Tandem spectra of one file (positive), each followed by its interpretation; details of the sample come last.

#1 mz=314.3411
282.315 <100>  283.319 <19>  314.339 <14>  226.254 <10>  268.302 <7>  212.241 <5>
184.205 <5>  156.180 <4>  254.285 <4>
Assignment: Ion C20H44NO+, likely [M+H]+ of C20H43NO; structure open. Estimated probability 0.92. Elutes at 586 s.
Fragment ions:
  282.315 C19H40N+ (loss of CH4O)
  268.302 C18H38N+ (loss of C2H6O)
  226.254 C15H32N+ (loss of C5H12O)

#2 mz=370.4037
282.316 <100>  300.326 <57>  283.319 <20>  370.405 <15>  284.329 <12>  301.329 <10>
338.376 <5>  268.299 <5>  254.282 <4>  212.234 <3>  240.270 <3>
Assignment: The ion is C24H52NO+. Estimated probability 0.99. Elutes at 686 s.
Fragment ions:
  370.405 C24H52NO+ (precursor)
  300.326 C19H42NO+ (loss of C5H10)
  282.316 C19H40N+ (loss of C5H12O)
  268.299 C18H38N+

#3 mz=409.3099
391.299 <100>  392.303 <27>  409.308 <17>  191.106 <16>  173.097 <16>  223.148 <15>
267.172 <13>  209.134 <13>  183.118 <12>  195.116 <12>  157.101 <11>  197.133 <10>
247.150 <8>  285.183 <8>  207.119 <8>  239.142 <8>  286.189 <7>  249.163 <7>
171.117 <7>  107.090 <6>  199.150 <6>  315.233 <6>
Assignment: The ion is C28H41O2+. Estimated probability 0.99. Elutes at 476 s.
Fragment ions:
  409.308 C28H41O2+ (precursor)
  391.299 C28H39O+ (loss of H2O)
  315.233 C21H31O2+ (loss of C7H10)
  249.163 C19H21+
  239.142 C17H19O+
  223.148 C17H19+
  209.134 C16H17+
  199.150 C15H19+
  197.133 C15H17+
  183.118 C14H15+
  173.097 C12H13O+
  171.117 C13H15+
  157.101 C12H13+

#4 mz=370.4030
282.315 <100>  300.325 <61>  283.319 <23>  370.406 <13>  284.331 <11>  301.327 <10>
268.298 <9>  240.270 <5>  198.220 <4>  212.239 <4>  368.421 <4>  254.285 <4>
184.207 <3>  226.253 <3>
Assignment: The ion is C24H52NO+. Estimated probability 0.99. Elutes at 680 s.
Fragment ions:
  370.406 C24H52NO+ (precursor)
  300.325 C19H42NO+ (loss of C5H10)
  284.331 C19H42N+ (loss of C5H10O)
  282.315 C19H40N+ (loss of C5H12O)
  240.270 C16H34N+

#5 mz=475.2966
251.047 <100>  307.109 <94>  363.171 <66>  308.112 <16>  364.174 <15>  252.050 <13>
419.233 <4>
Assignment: Ion C28H44O4P+, likely [M+H]+ of C28H43O4P; structure open. Class: Organic phosphoric acids and derivatives. Estimated probability 0.90. Elutes at 423 s.
Fragment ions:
  419.233 C24H36O4P+ (loss of C4H8)
  363.171 C20H28O4P+
  307.109 C16H20O4P+
  251.047 C12H12O4P+
Structure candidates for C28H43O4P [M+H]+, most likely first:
  bis(2,4-ditert-butylphenyl) hydrogen phosphate, CC(C)(C)c1ccc(OP(=O)(O)Oc2ccc(C(C)(C)C)cc2C(C)(C)C)c(C(C)(C)C)c1 (30%)
  bis(2,6-ditert-butylphenyl) hydrogen phosphate, CC(C)(C)c1cccc(C(C)(C)C)c1OP(=O)(O)Oc1c(C(C)(C)C)cccc1C(C)(C)C (7%)
  CC(C)(C)CC(C)(C)c1ccc(OP(=O)(O)Oc2ccc(C(C)(C)CC(C)(C)C)cc2)cc1 (4%)
  bis(3,5-ditert-butylphenyl) hydrogen phosphate, CC(C)(C)c1cc(OP(=O)(O)Oc2cc(C(C)(C)C)cc(C(C)(C)C)c2)cc(C(C)(C)C)c1 (3%)
  other (56%)

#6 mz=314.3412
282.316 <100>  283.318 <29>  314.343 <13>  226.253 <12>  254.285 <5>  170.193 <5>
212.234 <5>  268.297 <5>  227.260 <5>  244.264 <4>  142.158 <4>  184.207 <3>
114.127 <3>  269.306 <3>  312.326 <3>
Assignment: Ion C20H44NO+, likely [M+H]+ of C20H43NO; structure open. Estimated probability 0.92. Elutes at 584 s.
Fragment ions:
  314.343 C20H44NO+ (precursor)
  282.316 C19H40N+ (loss of CH4O)
  254.285 C17H36N+ (loss of C3H8O)
  226.253 C15H32N+ (loss of C5H12O)

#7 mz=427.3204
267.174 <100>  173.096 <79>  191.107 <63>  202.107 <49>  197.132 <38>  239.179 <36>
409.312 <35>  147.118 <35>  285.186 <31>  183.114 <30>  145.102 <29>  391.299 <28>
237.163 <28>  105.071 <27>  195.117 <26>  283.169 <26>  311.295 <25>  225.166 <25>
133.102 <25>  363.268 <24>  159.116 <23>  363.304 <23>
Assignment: The ion is C28H43O3+. Estimated probability 0.99. Elutes at 425 s.
Fragment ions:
  409.312 C28H41O2+ (loss of H2O)
  391.299 C28H39O+ (loss of 2 H2O)
  363.304 C27H39+ (loss of CH2O2 + H2O)
  363.268 C26H35O+ (loss of C2H8O2)
  311.295 C20H39O2+
  285.186 C19H25O2+
  283.169 C19H23O2+
  267.174 C19H23O+
  239.179 C18H23+
  237.163 C18H21+
  195.117 C15H15+
  191.107 C12H15O2+
  173.096 C12H13O+
  147.118 C11H15+
  145.102 C11H13+
  133.102 C10H13+

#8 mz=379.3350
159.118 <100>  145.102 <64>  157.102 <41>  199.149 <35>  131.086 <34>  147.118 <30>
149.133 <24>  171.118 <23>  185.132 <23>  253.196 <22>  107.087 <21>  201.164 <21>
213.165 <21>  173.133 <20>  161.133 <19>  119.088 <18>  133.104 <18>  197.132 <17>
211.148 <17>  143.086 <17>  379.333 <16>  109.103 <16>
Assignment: The ion is C28H43+. Estimated probability 0.96. Elutes at 550 s.
Fragment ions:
  379.333 C28H43+ (precursor)
  253.196 C19H25+
  213.165 C16H21+
  211.148 C16H19+
  201.164 C15H21+
  199.149 C15H19+
  197.132 C15H17+
  185.132 C14H17+
  173.133 C13H17+
  171.118 C13H15+
  161.133 C12H17+
  159.118 C12H15+
  157.102 C12H13+
  149.133 C11H17+
  147.118 C11H15+
  145.102 C11H13+
  143.086 C11H11+
  131.086 C10H11+

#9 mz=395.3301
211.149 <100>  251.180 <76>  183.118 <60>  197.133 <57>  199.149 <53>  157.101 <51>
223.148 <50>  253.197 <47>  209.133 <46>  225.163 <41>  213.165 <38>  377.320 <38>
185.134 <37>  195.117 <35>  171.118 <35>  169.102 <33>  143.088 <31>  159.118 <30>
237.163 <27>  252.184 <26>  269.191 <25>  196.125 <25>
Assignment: The ion is C28H43O+. Estimated probability 1.00. Elutes at 488 s.
Fragment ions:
  377.320 C28H41+ (loss of H2O)
  269.191 C19H25O+
  253.197 C19H25+
  251.180 C19H23+
  237.163 C18H21+
  225.163 C17H21+
  223.148 C17H19+
  213.165 C16H21+
  211.149 C16H19+
  209.133 C16H17+
  199.149 C15H19+
  197.133 C15H17+
  196.125 C15H16+•
  195.117 C15H15+
  185.134 C14H17+
  183.118 C14H15+
  171.118 C13H15+
  169.102 C13H13+
  159.118 C12H15+
  157.101 C12H13+

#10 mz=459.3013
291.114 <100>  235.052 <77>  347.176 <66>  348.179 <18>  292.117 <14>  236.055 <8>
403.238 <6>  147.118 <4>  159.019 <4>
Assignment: Ion C28H44O3P+, likely [M+H]+ of C28H43O3P; structure open. Estimated probability 0.91. Elutes at 512 s.
Fragment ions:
  347.176 C20H28O3P+
  291.114 C16H20O3P+
  235.052 C12H12O3P+
  147.118 C11H15+
Structure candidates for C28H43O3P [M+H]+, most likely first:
  bis(2,4-ditert-butylphenyl) hydrogen phosphite, CC(C)(C)c1ccc(OP(O)Oc2ccc(C(C)(C)C)cc2C(C)(C)C)c(C(C)(C)C)c1 (49%)
  bis(3,5-ditert-butylphenyl) hydrogen phosphite, CC(C)(C)c1cc(OP(O)Oc2cc(C(C)(C)C)cc(C(C)(C)C)c2)cc(C(C)(C)C)c1 (3%)
  bis(3,4-ditert-butylphenyl) hydrogen phosphite, CC(C)(C)c1ccc(OP(O)Oc2ccc(C(C)(C)C)c(C(C)(C)C)c2)cc1C(C)(C)C (3%)
  other (45%)

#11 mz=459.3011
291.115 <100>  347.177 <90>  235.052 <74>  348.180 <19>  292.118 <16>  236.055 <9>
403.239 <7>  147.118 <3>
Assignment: Ion C28H44O3P+, likely [M+H]+ of C28H43O3P; structure open. Estimated probability 0.91. Elutes at 509 s.
Fragment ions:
  403.239 C24H36O3P+ (loss of C4H8)
  347.177 C20H28O3P+
  291.115 C16H20O3P+
  235.052 C12H12O3P+
Structure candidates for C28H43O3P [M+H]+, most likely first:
  bis(2,4-ditert-butylphenyl) hydrogen phosphite, CC(C)(C)c1ccc(OP(O)Oc2ccc(C(C)(C)C)cc2C(C)(C)C)c(C(C)(C)C)c1 (49%)
  bis(3,5-ditert-butylphenyl) hydrogen phosphite, CC(C)(C)c1cc(OP(O)Oc2cc(C(C)(C)C)cc(C(C)(C)C)c2)cc(C(C)(C)C)c1 (3%)
  bis(3,4-ditert-butylphenyl) hydrogen phosphite, CC(C)(C)c1ccc(OP(O)Oc2ccc(C(C)(C)C)c(C(C)(C)C)c2)cc1C(C)(C)C (3%)
  other (45%)

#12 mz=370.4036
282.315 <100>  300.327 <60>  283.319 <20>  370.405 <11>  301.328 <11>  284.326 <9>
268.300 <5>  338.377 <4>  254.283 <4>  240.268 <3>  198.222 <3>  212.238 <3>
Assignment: The ion is C24H52NO+. Estimated probability 0.99. Elutes at 685 s.
Fragment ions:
  370.405 C24H52NO+ (precursor)
  300.327 C19H42NO+ (loss of C5H10)
  282.315 C19H40N+ (loss of C5H12O)
  268.300 C18H38N+

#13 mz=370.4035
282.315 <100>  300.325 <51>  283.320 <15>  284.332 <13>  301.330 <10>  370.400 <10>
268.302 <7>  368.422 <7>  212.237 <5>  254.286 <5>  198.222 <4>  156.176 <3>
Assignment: The ion is C24H52NO+. Class: Organonitrogen compounds. Estimated probability 0.99. Elutes at 679 s.
Fragment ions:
  300.325 C19H42NO+ (loss of C5H10)
  284.332 C19H42N+ (loss of C5H10O)
  282.315 C19H40N+ (loss of C5H12O)
  268.302 C18H38N+
  254.286 C17H36N+
  212.237 C14H30N+
  198.222 C13H28N+

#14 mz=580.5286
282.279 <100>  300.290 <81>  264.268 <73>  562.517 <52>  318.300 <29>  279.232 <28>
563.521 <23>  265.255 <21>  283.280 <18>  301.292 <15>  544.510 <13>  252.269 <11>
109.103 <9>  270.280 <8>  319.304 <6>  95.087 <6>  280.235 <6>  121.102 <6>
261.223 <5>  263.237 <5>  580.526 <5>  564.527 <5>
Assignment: Ion C36H70NO4+, likely [M+H]+ of C36H69NO4; structure open. Estimated probability 0.98. Elutes at 549 s.
Fragment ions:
  580.526 C36H70NO4+ (precursor)
  544.510 C36H66NO2+ (loss of 2 H2O)
  318.300 C18H40NO3+
  300.290 C18H38NO2+
  282.279 C18H36NO+
  279.232 C18H31O2+
  270.280 C17H36NO+
  265.255 C18H33O+
  264.268 C18H34N+
  263.237 C18H31O+
  261.223 C18H29O+
  252.269 C17H34N+
  121.102 C9H13+

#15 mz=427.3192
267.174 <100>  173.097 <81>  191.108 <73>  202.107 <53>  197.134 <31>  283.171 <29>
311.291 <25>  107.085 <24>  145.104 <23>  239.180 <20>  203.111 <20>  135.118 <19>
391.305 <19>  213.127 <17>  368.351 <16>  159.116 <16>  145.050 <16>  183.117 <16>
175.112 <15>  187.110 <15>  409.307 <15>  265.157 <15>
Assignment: The ion is C28H43O3+. Estimated probability 0.99. Elutes at 427 s.
Fragment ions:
  283.171 C19H23O2+
  267.174 C19H23O+
  239.180 C18H23+
  213.127 C15H17O+
  197.134 C15H17+
  191.108 C12H15O2+
  183.117 C14H15+
  175.112 C12H15O+
  173.097 C12H13O+
  135.118 C10H15+
  107.085 C8H11+

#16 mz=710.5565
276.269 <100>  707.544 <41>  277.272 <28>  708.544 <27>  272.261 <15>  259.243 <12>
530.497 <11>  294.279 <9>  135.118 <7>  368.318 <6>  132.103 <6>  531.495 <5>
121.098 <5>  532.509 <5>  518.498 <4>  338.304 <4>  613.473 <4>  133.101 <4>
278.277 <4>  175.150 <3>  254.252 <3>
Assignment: The ion is C41H76NO8+. Estimated probability 0.99. Elutes at 528 s.
Fragment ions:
  532.509 C35H66NO2+
  531.495 C39H63+
  530.497 C35H64NO2+
  518.498 C34H64NO2+
  368.318 C22H42NO3+
  338.304 C21H40NO2+
  294.279 C19H36NO+
  276.269 C19H34N+
  272.261 C16H34NO2+
  259.243 C19H31+
  135.118 C10H15+
  132.103 C6H14NO2+

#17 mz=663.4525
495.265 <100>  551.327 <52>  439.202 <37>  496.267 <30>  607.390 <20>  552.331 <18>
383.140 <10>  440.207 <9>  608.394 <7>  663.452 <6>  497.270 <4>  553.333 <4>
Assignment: Level 2: Tris(2,4-di-tert-butylphenyl)phosphate | C42H63O4P | [M+H]+ | CC(C)(C)c1ccc(OP(=O)(Oc2ccc(C(C)(C)C)cc2C(C)(C)C)Oc2ccc(C(C)(C)C)cc2C(C)(C)C)c(C(C)(C)C)c1 A positional isomer or stereoisomer could give the same spectrum. Elutes at 616 s.
Fragment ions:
  663.452 C42H64O4P+ (precursor)
  607.390 C38H56O4P+ (loss of C4H8)
  551.327 C34H48O4P+
  495.265 C30H40O4P+
  439.202 C26H32O4P+
  383.140 C22H24O4P+

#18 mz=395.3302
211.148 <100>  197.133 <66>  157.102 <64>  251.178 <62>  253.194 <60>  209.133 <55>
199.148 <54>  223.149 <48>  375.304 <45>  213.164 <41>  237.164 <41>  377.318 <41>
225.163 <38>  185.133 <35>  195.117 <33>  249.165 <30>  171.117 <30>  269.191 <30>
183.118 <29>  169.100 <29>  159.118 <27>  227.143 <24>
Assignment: The ion is C28H43O+. Estimated probability 1.00. Elutes at 481 s.
Fragment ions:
  269.191 C19H25O+
  237.164 C18H21+
  227.143 C16H19O+
  223.149 C17H19+
  213.164 C16H21+
  211.148 C16H19+
  209.133 C16H17+
  199.148 C15H19+
  197.133 C15H17+
  195.117 C15H15+
  185.133 C14H17+
  183.118 C14H15+
  171.117 C13H15+
  159.118 C12H15+
  157.102 C12H13+
Structure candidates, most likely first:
  Cerevisterol, CC(C)C(C)C=CC(C)C1CCC2C3=CC(O)C4(O)CC(O)CCC4(C)C3CCC21C as [M+H-2H2O]+ (21%)
  ergosta-5,7,22,24(28)-tetraen-3beta-ol, C=C(C=CC(C)C1CCC2C3=CC=C4CC(O)CCC4(C)C3CCC21C)C(C)C as [M+H]+ (14%)
  2beta,3beta,12alpha-trihydroxyergosta-7,22-diene, CC(C)C(C)C=CC(C)C1CCC2C3=CCC4CC(O)C(O)CC4(C)C3CC(O)C21C as [M+H-2H2O]+ (6%)
  other (59%)

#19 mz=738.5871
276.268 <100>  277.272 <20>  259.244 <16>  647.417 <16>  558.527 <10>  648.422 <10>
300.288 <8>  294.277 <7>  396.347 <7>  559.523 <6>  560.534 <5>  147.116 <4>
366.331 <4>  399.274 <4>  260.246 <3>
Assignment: The ion is C43H80NO8+. Class: Sphingolipids. Estimated probability 0.98. Elutes at 555 s.
Fragment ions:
  559.523 C41H67+
  558.527 C37H68NO2+
  396.347 C24H46NO3+
  276.268 C19H34N+
  259.244 C19H31+

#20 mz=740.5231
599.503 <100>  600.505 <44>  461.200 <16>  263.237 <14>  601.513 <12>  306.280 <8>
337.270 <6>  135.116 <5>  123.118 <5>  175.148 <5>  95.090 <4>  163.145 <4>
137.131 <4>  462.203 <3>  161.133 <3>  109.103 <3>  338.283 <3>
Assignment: [M+H]+ of PE 36:4, C41H74NO8P (rule-based lipid annotation). Only the total of carbons and double bonds is known. Elutes at 729 s.
Fragment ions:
  599.503 C39H67O4+
  306.280 C20H36NO+
  263.237 C18H31O+
  175.148 C13H19+
  123.118 C9H15+

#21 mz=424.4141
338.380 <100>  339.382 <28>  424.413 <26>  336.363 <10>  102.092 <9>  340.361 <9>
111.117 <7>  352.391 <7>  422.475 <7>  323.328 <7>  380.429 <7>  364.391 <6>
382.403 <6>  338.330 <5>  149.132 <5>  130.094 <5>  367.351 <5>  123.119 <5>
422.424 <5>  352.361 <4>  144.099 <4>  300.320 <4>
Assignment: The ion is C27H54NO2+. Estimated probability 0.95. Elutes at 610 s.
Fragment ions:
  424.413 C27H54NO2+ (precursor)
  380.429 C26H54N+ (loss of CO2)
  352.361 C23H46NO+ (loss of C4H8O)
  340.361 C22H46NO+ (loss of C5H8O)
  338.380 C23H48N+ (loss of C4H6O2)
  336.363 C23H46N+ (loss of C4H8O2)
  149.132 C11H17+
  111.117 C8H15+
  102.092 C5H12NO+

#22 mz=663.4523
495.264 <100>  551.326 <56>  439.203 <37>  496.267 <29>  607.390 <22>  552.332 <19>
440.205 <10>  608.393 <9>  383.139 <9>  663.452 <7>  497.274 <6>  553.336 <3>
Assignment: C42H63O4P, seen as [M+H]+. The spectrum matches Tris(2,4-di-tert-butylphenyl)phosphate, CC(C)(C)c1ccc(OP(=O)(Oc2ccc(C(C)(C)C)cc2C(C)(C)C)Oc2ccc(C(C)(C)C)cc2C(C)(C)C)c(C(C)(C)C)c1 (MSI level 2). Elutes at 611 s.
Fragment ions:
  663.452 C42H64O4P+ (precursor)
  607.390 C38H56O4P+ (loss of C4H8)
  495.264 C30H40O4P+
  439.203 C26H32O4P+

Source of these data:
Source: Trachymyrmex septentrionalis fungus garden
Instrument: maXis
Method: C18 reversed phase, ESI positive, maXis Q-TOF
Extract: dichloromethane:methanol 2:1
Material: ant trash material
Project: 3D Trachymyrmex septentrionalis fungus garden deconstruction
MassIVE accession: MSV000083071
